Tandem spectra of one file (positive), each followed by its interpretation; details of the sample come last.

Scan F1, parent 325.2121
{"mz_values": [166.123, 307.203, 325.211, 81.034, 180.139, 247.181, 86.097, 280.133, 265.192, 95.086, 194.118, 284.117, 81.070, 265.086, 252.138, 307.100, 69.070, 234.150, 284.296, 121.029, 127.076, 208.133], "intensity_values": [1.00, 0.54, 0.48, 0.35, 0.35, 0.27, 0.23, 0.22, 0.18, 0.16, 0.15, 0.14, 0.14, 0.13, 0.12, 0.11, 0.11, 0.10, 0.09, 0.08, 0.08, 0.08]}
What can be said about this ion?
Ion formula probably C17H29N2O4+. Estimated probability 0.82. RT 11.5 min.
Annotated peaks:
m/z 69.070 C5H9+
m/z 81.034 C5H5O+
m/z 81.070 C6H9+
m/z 86.097 C5H12N+
m/z 95.086 C7H11+
m/z 121.029 C7H5O2+
m/z 127.076 C7H11O2+
m/z 166.123 C10H16NO+
m/z 180.139 C11H18NO+
m/z 194.118 C11H16NO2+
m/z 208.133 C12H18NO2+
m/z 234.150 C14H20NO2+ loss of C3H9NO2
m/z 247.181 C15H23N2O+ loss of C2H6O3
m/z 265.192 C15H25N2O2+ loss of C2H4O2
m/z 307.203 C17H27N2O3+ loss of H2O
m/z 325.211 precursor

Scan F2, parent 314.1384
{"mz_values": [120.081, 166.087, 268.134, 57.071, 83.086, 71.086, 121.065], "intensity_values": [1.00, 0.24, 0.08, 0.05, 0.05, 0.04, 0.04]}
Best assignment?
C18H20NO4+; most likely C18H19NO4 as [M+H]+. No structure assigned. Class: Carboxylic acids and derivatives. Estimated probability 0.95. RT 11.8 min.
Annotated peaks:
m/z 57.071 C4H9+
m/z 71.086 C5H11+
m/z 83.086 C6H11+
m/z 120.081 C8H10N+
m/z 121.065 C8H9O+
m/z 166.087 C9H12NO2+
m/z 268.134 C17H18NO2+ loss of CH2O2
Possible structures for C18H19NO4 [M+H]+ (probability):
0.14 O=C(NC(Cc1ccccc1)C(=O)O)C(O)Cc1ccccc1 (in silico)
0.05 O=C(O)C(Cc1ccccc1)NC1OC(=O)C2C3C=CC(C3)C12
0.81 something else

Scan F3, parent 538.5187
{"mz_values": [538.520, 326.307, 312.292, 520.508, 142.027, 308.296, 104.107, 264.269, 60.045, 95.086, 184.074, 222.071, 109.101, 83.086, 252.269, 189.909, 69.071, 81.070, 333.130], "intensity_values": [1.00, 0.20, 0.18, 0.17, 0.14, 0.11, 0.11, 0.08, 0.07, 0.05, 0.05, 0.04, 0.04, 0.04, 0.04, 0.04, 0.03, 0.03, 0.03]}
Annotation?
The ion is C34H68NO3+. Estimated probability 1.00. RT 11.7 min.
Annotated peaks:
m/z 60.045 C2H6NO+
m/z 69.071 C5H9+
m/z 81.070 C6H9+
m/z 83.086 C6H11+
m/z 95.086 C7H11+
m/z 104.107 C5H14NO+
m/z 109.101 C8H13+
m/z 252.269 C17H34N+
m/z 308.296 C20H38NO+
m/z 312.292 C19H38NO2+
m/z 326.307 C20H40NO2+
m/z 538.520 precursor

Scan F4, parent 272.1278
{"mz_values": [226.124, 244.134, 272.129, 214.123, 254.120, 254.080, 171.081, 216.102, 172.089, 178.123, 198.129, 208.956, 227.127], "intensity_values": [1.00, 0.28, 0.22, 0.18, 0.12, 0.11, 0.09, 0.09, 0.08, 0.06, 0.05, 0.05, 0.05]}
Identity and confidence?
The ion is C16H18NO3+. Estimated probability 1.00. RT 11.7 min.
Annotated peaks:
m/z 171.081 C12H11O+
m/z 198.129 C14H16N+ loss of C2H2O3
m/z 214.123 C14H16NO+ loss of C2H2O2
m/z 216.102 C13H14NO2+ loss of C3H4O
m/z 226.124 C15H16NO+ loss of CH2O2
m/z 244.134 C15H18NO2+ loss of CO
m/z 272.129 precursor

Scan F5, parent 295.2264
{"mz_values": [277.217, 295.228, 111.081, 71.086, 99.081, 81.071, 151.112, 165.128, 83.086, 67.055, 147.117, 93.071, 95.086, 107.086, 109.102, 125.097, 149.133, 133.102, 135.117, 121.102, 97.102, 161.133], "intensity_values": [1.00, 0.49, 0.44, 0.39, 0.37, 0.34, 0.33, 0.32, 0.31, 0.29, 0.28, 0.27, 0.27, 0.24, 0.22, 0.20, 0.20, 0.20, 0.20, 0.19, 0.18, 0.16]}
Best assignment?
The ion is C18H31O3+. Class: Fatty Acyls. Estimated probability 1.00. RT 11.6 min.
Annotated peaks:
m/z 67.055 C5H7+
m/z 71.086 C5H11+
m/z 81.071 C6H9+
m/z 83.086 C6H11+
m/z 93.071 C7H9+
m/z 95.086 C7H11+
m/z 97.102 C7H13+
m/z 99.081 C6H11O+
m/z 107.086 C8H11+
m/z 109.102 C8H13+
m/z 111.081 C7H11O+
m/z 121.102 C9H13+
m/z 125.097 C8H13O+
m/z 133.102 C10H13+
m/z 135.117 C10H15+
m/z 147.117 C11H15+
m/z 149.133 C11H17+
m/z 151.112 C10H15O+
m/z 161.133 C12H17+
m/z 165.128 C11H17O+
m/z 277.217 C18H29O2+ loss of H2O
m/z 295.228 precursor

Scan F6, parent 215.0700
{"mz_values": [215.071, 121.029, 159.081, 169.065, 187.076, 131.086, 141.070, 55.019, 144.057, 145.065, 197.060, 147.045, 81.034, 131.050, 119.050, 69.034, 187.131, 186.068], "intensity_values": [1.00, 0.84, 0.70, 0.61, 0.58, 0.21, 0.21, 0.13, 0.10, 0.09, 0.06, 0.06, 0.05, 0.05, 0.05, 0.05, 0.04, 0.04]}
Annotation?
C13H11O3+; most likely C13H10O3 as [M+H]+. No structure assigned. Estimated probability 0.97. RT 11.4 min.
Annotated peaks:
m/z 55.019 C3H3O+
m/z 69.034 C4H5O+
m/z 81.034 C5H5O+
m/z 119.050 C8H7O+ loss of C5H4O2
m/z 121.029 C7H5O2+ loss of C6H6O
m/z 131.050 C9H7O+ loss of C4H4O2
m/z 131.086 C10H11+ loss of C3O3
m/z 141.070 C11H9+ loss of C2H2O3
m/z 144.057 C10H8O+•
m/z 145.065 C10H9O+ loss of C3H2O2
m/z 147.045 C9H7O2+ loss of C4H4O
m/z 159.081 C11H11O+ loss of C2O2
m/z 169.065 C12H9O+ loss of CH2O2
m/z 187.076 C12H11O2+ loss of CO
m/z 197.060 C13H9O2+ loss of H2O
m/z 215.071 precursor

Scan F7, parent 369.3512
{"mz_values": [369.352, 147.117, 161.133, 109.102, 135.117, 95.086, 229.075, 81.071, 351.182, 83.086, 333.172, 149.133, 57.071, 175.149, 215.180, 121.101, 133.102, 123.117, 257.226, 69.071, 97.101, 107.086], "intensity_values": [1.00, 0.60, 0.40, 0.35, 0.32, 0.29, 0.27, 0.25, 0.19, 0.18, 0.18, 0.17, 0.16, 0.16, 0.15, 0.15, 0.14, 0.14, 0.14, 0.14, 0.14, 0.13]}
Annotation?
The ion is C27H45+. Class: Steroids and steroid derivatives. Estimated probability 1.00. RT 11.7 min.
Annotated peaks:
m/z 57.071 C4H9+
m/z 69.071 C5H9+
m/z 81.071 C6H9+
m/z 83.086 C6H11+
m/z 95.086 C7H11+
m/z 97.101 C7H13+
m/z 107.086 C8H11+
m/z 109.102 C8H13+
m/z 121.101 C9H13+
m/z 123.117 C9H15+
m/z 133.102 C10H13+
m/z 135.117 C10H15+
m/z 147.117 C11H15+
m/z 149.133 C11H17+
m/z 161.133 C12H17+
m/z 175.149 C13H19+
m/z 215.180 C16H23+
m/z 369.352 precursor

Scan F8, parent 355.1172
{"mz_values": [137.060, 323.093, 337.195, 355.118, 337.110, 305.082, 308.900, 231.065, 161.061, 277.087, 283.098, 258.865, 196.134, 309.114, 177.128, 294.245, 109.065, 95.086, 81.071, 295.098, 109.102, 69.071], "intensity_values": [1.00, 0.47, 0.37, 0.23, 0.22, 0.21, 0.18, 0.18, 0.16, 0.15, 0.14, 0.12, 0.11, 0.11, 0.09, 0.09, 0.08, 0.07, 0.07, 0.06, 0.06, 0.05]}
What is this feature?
C20H19O6+; most likely C20H18O6 as [M+H]+. No structure assigned. Estimated probability 0.91. RT 11.6 min.
Annotated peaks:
m/z 69.071 C5H9+
m/z 81.071 C6H9+
m/z 95.086 C7H11+
m/z 109.065 C7H9O+
m/z 109.102 C8H13+
m/z 137.060 C8H9O2+
m/z 161.061 C10H9O2+
m/z 277.087 C18H13O3+ loss of C2H6O3
m/z 283.098 C17H15O4+ loss of C3H4O2
m/z 295.098 C18H15O4+ loss of C2H4O2
m/z 305.082 C19H13O4+ loss of CH6O2
m/z 309.114 C19H17O4+ loss of CH2O2
m/z 323.093 C19H15O5+ loss of CH4O
m/z 355.118 precursor

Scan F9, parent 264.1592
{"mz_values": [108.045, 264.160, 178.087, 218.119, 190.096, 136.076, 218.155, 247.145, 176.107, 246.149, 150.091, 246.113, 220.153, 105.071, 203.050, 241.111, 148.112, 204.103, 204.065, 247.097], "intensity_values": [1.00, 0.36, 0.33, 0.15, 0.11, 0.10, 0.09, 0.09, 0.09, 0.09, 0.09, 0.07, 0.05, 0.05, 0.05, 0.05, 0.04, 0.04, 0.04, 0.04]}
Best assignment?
The ion is C15H22NO3+. Estimated probability 1.00. RT 11.5 min.
Annotated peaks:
m/z 105.071 C8H9+
m/z 108.045 C6H6NO+
m/z 136.076 C8H10NO+
m/z 148.112 C10H14N+
m/z 150.091 C9H12NO+
m/z 176.107 C11H14NO+ loss of C4H8O2
m/z 178.087 C10H12NO2+ loss of C5H10O
m/z 204.103 C12H14NO2+ loss of C3H8O
m/z 218.119 C13H16NO2+ loss of C2H6O
m/z 218.155 C14H20NO+ loss of CH2O2
m/z 246.149 C15H20NO2+ loss of H2O
m/z 264.160 precursor

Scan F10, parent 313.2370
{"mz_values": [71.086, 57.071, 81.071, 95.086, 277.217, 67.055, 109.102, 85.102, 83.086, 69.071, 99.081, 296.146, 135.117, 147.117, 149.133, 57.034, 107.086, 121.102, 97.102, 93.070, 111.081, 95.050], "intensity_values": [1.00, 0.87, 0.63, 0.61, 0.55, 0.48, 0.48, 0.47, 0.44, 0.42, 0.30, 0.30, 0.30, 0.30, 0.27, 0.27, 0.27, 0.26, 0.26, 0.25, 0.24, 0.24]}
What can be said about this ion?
The ion is C18H33O4+. Estimated probability 1.00. RT 11.5 min.
Annotated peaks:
m/z 57.034 C3H5O+
m/z 57.071 C4H9+
m/z 67.055 C5H7+
m/z 69.071 C5H9+
m/z 71.086 C5H11+
m/z 81.071 C6H9+
m/z 83.086 C6H11+
m/z 85.102 C6H13+
m/z 93.070 C7H9+
m/z 95.050 C6H7O+
m/z 95.086 C7H11+
m/z 97.102 C7H13+
m/z 99.081 C6H11O+
m/z 107.086 C8H11+
m/z 109.102 C8H13+
m/z 111.081 C7H11O+
m/z 121.102 C9H13+
m/z 135.117 C10H15+
m/z 147.117 C11H15+
m/z 149.133 C11H17+
m/z 277.217 C18H29O2+ loss of 2 H2O

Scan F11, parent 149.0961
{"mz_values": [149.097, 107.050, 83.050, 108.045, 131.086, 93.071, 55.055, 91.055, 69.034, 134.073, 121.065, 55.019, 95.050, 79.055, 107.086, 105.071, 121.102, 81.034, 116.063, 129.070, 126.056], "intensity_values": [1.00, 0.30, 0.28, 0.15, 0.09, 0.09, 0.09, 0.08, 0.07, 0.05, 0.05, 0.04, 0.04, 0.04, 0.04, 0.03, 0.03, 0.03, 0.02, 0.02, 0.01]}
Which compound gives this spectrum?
The ion is C10H13O+. Estimated probability 1.00. RT 11.8 min.
Annotated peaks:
m/z 55.019 C3H3O+ loss of C7H10
m/z 55.055 C4H7+ loss of C6H6O
m/z 69.034 C4H5O+ loss of C6H8
m/z 79.055 C6H7+ loss of C4H6O
m/z 81.034 C5H5O+ loss of C5H8
m/z 83.050 C5H7O+ loss of C5H6
m/z 91.055 C7H7+ loss of C3H6O
m/z 93.071 C7H9+ loss of C3H4O
m/z 95.050 C6H7O+ loss of C4H6
m/z 105.071 C8H9+ loss of C2H4O
m/z 107.050 C7H7O+ loss of C3H6
m/z 107.086 C8H11+ loss of C2H2O
m/z 121.065 C8H9O+ loss of C2H4
m/z 121.102 C9H13+ loss of CO
m/z 131.086 C10H11+ loss of H2O
m/z 134.073 C9H10O+•
m/z 149.097 precursor

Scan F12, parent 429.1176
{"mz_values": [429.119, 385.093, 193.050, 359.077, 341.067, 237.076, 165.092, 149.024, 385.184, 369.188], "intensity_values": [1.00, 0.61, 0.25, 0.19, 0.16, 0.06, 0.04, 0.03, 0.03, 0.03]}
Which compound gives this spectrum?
The ion is C22H21O9+. Class: Carboxylic acids and derivatives. Estimated probability 0.99. RT 11.6 min.
Annotated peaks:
m/z 149.024 C8H5O3+
m/z 165.092 C10H13O2+
m/z 193.050 C10H9O4+
m/z 237.076 C12H13O5+
m/z 341.067 C18H13O7+ loss of C4H8O2
m/z 359.077 C18H15O8+ loss of C4H6O
m/z 385.093 C20H17O8+ loss of C2H4O
m/z 429.119 precursor

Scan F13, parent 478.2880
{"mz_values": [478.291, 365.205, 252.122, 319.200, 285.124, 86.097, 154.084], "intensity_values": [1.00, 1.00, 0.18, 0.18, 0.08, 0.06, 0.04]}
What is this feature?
C23H41N3NaO6+; most likely C23H41N3O6 as [M+Na]+. No structure assigned. Estimated probability 0.94. RT 11.4 min.
Annotated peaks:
m/z 86.097 C5H12N+
m/z 154.084 C3H12N3O4+
m/z 252.122 C11H19NNaO4+
m/z 319.200 C16H28N2NaO3+
m/z 365.205 C17H30N2NaO5+
m/z 478.291 precursor

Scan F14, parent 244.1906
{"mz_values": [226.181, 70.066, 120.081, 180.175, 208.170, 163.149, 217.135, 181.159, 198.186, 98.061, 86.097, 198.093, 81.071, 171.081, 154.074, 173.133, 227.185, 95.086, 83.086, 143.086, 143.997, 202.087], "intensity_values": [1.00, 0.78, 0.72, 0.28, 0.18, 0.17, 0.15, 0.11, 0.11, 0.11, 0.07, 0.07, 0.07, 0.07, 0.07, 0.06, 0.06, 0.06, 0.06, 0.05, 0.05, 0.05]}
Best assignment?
C13H26NO3+; most likely C13H25NO3 as [M+H]+. No structure assigned. Estimated probability 0.93. RT 11.3 min.
Annotated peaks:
m/z 70.066 C4H8N+
m/z 81.071 C6H9+
m/z 83.086 C6H11+
m/z 86.097 C5H12N+
m/z 95.086 C7H11+
m/z 98.061 C5H8NO+
m/z 120.081 C8H10N+
m/z 163.149 C12H19+ loss of CH7NO3
m/z 173.133 C13H17+ loss of H9NO3
m/z 180.175 C12H22N+ loss of CH2O2 + H2O
m/z 181.159 C12H21O+ loss of CH5NO2
m/z 198.186 C12H24NO+ loss of CH2O2
m/z 208.170 C13H22NO+ loss of 2 H2O
m/z 226.181 C13H24NO2+ loss of H2O

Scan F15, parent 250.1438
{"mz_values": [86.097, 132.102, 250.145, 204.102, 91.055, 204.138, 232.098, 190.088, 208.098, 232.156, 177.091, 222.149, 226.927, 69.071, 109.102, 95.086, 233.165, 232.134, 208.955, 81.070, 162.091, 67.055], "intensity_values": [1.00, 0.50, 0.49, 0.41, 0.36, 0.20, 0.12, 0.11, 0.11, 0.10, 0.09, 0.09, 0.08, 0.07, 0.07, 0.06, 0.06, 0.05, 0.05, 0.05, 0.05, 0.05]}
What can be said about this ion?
The ion is C14H20NO3+. Class: Carboxylic acids and derivatives. Estimated probability 1.00. RT 11.5 min.
Annotated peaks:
m/z 67.055 C5H7+
m/z 69.071 C5H9+
m/z 81.070 C6H9+
m/z 86.097 C5H12N+
m/z 91.055 C7H7+
m/z 95.086 C7H11+
m/z 109.102 C8H13+
m/z 132.102 C6H14NO2+
m/z 162.091 C10H12NO+ loss of C4H8O2
m/z 177.091 C11H13O2+ loss of C3H7NO
m/z 190.088 C11H12NO2+ loss of C3H8O
m/z 204.102 C12H14NO2+ loss of C2H6O
m/z 208.098 C11H14NO3+ loss of C3H6
m/z 222.149 C13H20NO2+ loss of CO
m/z 232.134 C14H18NO2+ loss of H2O
m/z 250.145 precursor

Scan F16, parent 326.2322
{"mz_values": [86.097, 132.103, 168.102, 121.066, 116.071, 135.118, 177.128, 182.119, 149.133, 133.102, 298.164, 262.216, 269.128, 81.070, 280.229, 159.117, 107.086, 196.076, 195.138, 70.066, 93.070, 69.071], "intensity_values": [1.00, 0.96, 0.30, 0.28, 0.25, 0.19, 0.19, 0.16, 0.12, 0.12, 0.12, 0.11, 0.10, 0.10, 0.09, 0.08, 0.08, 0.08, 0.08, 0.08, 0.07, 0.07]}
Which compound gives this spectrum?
C18H32NO4+; most likely C18H31NO4 as [M+H]+. No structure assigned. Class: Carboxylic acids and derivatives. Estimated probability 0.86. RT 11.8 min.
Annotated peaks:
m/z 69.071 C5H9+
m/z 70.066 C4H8N+
m/z 81.070 C6H9+
m/z 86.097 C5H12N+
m/z 93.070 C7H9+
m/z 107.086 C8H11+
m/z 116.071 C5H10NO2+
m/z 121.066 C8H9O+
m/z 132.103 C6H14NO2+
m/z 133.102 C10H13+
m/z 135.118 C10H15+
m/z 149.133 C11H17+
m/z 159.117 C12H15+
m/z 168.102 C9H14NO2+
m/z 177.128 C12H17O+
m/z 182.119 C10H16NO2+
m/z 195.138 C12H19O2+
m/z 280.229 C17H30NO2+ loss of CH2O2

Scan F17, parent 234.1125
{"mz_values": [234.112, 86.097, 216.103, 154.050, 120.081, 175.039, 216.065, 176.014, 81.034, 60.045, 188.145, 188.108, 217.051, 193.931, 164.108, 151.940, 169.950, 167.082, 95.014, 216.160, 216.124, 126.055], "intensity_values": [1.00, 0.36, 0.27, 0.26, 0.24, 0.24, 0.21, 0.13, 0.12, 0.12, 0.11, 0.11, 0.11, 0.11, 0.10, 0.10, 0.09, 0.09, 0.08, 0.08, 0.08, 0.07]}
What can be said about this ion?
The ion is C13H16NO3+. Estimated probability 0.99. RT 11.4 min.
Annotated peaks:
m/z 60.045 C2H6NO+
m/z 81.034 C5H5O+
m/z 86.097 C5H12N+
m/z 95.014 C5H3O2+
m/z 120.081 C8H10N+
m/z 126.055 C6H8NO2+
m/z 154.050 C7H8NO3+ loss of C6H8
m/z 164.108 C10H14NO+ loss of C3H2O2
m/z 175.039 C10H7O3+ loss of C3H9N
m/z 188.108 C12H14NO+ loss of CH2O2
m/z 216.103 C13H14NO2+ loss of H2O
m/z 234.112 precursor

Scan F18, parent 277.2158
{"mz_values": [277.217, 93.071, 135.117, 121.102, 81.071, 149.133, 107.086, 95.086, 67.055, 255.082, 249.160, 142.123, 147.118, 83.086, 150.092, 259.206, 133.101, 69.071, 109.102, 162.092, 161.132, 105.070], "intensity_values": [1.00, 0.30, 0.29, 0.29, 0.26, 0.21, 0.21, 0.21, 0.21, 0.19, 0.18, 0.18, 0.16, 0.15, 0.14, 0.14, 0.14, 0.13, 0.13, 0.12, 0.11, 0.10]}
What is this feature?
The ion is C18H29O2+. Estimated probability 1.00. RT 11.4 min.
Annotated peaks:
m/z 67.055 C5H7+
m/z 69.071 C5H9+
m/z 81.071 C6H9+
m/z 83.086 C6H11+
m/z 93.071 C7H9+
m/z 95.086 C7H11+
m/z 105.070 C8H9+
m/z 107.086 C8H11+
m/z 109.102 C8H13+
m/z 121.102 C9H13+
m/z 133.101 C10H13+
m/z 135.117 C10H15+
m/z 147.118 C11H15+
m/z 149.133 C11H17+
m/z 161.132 C12H17+
m/z 277.217 precursor

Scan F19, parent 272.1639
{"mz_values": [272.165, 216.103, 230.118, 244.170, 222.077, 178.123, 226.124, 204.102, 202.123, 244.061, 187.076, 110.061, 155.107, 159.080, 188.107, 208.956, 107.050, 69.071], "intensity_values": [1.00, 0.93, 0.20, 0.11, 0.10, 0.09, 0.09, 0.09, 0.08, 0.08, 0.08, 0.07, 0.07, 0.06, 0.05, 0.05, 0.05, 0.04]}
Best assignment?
The ion is C17H22NO2+. Estimated probability 0.91. RT 11.8 min.
Annotated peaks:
m/z 69.071 C5H9+
m/z 107.050 C7H7O+
m/z 110.061 C6H8NO+
m/z 155.107 C9H15O2+
m/z 159.080 C11H11O+
m/z 178.123 C11H16NO+ loss of C6H6O
m/z 187.076 C12H11O2+ loss of C5H11N
m/z 188.107 C12H14NO+ loss of C5H8O
m/z 202.123 C13H16NO+ loss of C4H6O
m/z 216.103 C13H14NO2+ loss of C4H8
m/z 226.124 C15H16NO+ loss of C2H6O
m/z 230.118 C14H16NO2+ loss of C3H6
m/z 244.170 C16H22NO+ loss of CO
m/z 272.165 precursor

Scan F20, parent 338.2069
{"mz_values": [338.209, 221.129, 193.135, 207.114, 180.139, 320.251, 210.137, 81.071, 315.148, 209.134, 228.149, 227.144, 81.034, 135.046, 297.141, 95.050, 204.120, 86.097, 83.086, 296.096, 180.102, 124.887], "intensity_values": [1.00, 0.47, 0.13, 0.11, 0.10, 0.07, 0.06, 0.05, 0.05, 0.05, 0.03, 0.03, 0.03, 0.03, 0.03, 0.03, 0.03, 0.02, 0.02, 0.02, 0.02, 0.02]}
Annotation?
C17H28N3O4+; most likely C17H27N3O4 as [M+H]+. No structure assigned. Estimated probability 0.74. RT 11.6 min.
Annotated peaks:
m/z 81.034 C5H5O+
m/z 81.071 C6H9+
m/z 83.086 C6H11+
m/z 86.097 C5H12N+
m/z 95.050 C6H7O+
m/z 180.102 C10H14NO2+
m/z 180.139 C11H18NO+
m/z 193.135 C11H17N2O+
m/z 207.114 C11H15N2O2+
m/z 209.134 C16H17+
m/z 210.137 C11H18N2O2+•
m/z 221.129 C12H17N2O2+
m/z 227.144 C16H19O+
m/z 338.209 precursor

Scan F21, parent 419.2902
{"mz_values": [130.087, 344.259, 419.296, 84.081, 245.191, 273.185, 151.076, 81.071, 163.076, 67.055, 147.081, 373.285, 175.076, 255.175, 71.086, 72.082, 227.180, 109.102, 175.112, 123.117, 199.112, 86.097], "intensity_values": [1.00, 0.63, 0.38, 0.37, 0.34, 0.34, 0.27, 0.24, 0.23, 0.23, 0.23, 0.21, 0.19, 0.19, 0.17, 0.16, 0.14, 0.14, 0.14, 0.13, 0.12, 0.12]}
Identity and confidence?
C24H39N2O4+; most likely C24H38N2O4 as [M+H]+. No structure assigned. Estimated probability 0.85. RT 11.7 min.
Annotated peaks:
m/z 67.055 C5H7+
m/z 71.086 C5H11+
m/z 72.082 C4H10N+
m/z 81.071 C6H9+
m/z 84.081 C5H10N+
m/z 86.097 C5H12N+
m/z 109.102 C8H13+
m/z 123.117 C9H15+
m/z 130.087 C6H12NO2+
m/z 147.081 C10H11O+
m/z 151.076 C9H11O2+
m/z 163.076 C10H11O2+
m/z 175.076 C11H11O2+
m/z 175.112 C12H15O+
m/z 227.180 C17H23+
m/z 245.191 C17H25O+
m/z 255.175 C18H23O+
m/z 273.185 C18H25O2+
m/z 344.259 C22H34NO2+ loss of C2H5NO2
m/z 419.296 precursor

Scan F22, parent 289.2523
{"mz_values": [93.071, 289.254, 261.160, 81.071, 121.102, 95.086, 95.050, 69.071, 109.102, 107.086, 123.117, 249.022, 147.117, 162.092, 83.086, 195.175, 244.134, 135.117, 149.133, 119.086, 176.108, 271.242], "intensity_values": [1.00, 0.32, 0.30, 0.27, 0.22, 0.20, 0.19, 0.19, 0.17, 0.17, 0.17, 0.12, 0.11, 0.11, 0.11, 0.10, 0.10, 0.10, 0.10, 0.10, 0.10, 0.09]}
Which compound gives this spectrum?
The ion is C20H33O+. Estimated probability 1.00. RT 11.8 min.
Annotated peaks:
m/z 69.071 C5H9+
m/z 81.071 C6H9+
m/z 83.086 C6H11+
m/z 93.071 C7H9+
m/z 95.050 C6H7O+
m/z 95.086 C7H11+
m/z 107.086 C8H11+
m/z 109.102 C8H13+
m/z 119.086 C9H11+
m/z 121.102 C9H13+
m/z 123.117 C9H15+
m/z 135.117 C10H15+
m/z 147.117 C11H15+
m/z 149.133 C11H17+
m/z 195.175 C13H23O+ loss of C7H10
m/z 289.254 precursor

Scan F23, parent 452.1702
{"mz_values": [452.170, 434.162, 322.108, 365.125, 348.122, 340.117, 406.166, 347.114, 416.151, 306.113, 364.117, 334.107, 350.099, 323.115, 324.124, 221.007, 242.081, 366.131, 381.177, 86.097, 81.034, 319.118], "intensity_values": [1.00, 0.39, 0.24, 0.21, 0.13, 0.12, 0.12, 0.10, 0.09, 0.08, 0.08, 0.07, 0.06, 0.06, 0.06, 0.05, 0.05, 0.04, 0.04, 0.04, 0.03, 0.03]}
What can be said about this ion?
The ion is C25H26NO7+. Estimated probability 0.93. RT 11.9 min.
Annotated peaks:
m/z 81.034 C5H5O+
m/z 86.097 C5H12N+
m/z 306.113 C19H16NO3+
m/z 319.118 C17H19O6+
m/z 322.108 C19H16NO4+
m/z 323.115 C16H19O7+
m/z 324.124 C19H18NO4+
m/z 334.107 C17H18O7+•
m/z 347.114 C18H19O7+
m/z 348.122 C18H20O7+•
m/z 406.166 C24H24NO5+ loss of CH2O2
m/z 416.151 C25H22NO5+ loss of 2 H2O
m/z 434.162 C25H24NO6+ loss of H2O
m/z 452.170 precursor

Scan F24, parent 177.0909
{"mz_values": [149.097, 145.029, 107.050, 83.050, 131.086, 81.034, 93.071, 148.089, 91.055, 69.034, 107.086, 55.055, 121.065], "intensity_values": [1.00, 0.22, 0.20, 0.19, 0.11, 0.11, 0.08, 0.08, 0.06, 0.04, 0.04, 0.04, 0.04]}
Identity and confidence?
The ion is C11H13O2+. Estimated probability 0.99. RT 11.6 min.
Annotated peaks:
m/z 55.055 C4H7+
m/z 69.034 C4H5O+
m/z 81.034 C5H5O+ loss of C6H8O
m/z 83.050 C5H7O+ loss of C6H6O
m/z 91.055 C7H7+ loss of C4H6O2
m/z 93.071 C7H9+ loss of C4H4O2
m/z 107.050 C7H7O+ loss of C4H6O
m/z 107.086 C8H11+ loss of C3H2O2
m/z 121.065 C8H9O+ loss of C3H4O
m/z 131.086 C10H11+ loss of CH2O2
m/z 149.097 C10H13O+ loss of CO

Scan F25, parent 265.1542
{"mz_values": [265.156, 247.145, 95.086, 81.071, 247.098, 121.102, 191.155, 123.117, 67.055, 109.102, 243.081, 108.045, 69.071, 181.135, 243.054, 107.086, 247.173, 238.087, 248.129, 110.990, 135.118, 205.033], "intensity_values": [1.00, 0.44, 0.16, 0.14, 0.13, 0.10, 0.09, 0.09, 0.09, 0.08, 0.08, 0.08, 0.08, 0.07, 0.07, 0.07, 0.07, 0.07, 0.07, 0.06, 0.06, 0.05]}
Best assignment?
Ion formula probably C14H21N2O3+. Estimated probability 0.84. RT 11.6 min.
Annotated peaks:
m/z 67.055 C5H7+
m/z 69.071 C5H9+
m/z 81.071 C6H9+
m/z 95.086 C7H11+
m/z 107.086 C8H11+
m/z 108.045 C6H6NO+
m/z 109.102 C8H13+
m/z 121.102 C9H13+
m/z 123.117 C9H15+
m/z 135.118 C10H15+
m/z 181.135 C10H17N2O+ loss of C4H4O2
m/z 191.155 C12H19N2+ loss of C2H2O3
m/z 247.145 C14H19N2O2+ loss of H2O
m/z 248.129 C14H18NO3+ loss of NH3
m/z 265.156 precursor

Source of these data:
Source given for the study: cereal vinegar sediment (food)
Mass spectrometer: Q Exactive HF-X
Study design: Untargeted LC-MS/MS profiling of the metabolite composition of cereal vinegar sediment, a precipitate from traditional grain vinegar. Runs are replicate extracts of the same sediment in positive mode; the hepatoprotective mouse study is not part of these runs.
Sample: extract: 80% methanol; material: cereal vinegar sediment; method: positive mode, HSS T3, Q Exactive HF-X
Data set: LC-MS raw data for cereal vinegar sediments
Tags: cereal vinegar sediment, LC-MS
Accession: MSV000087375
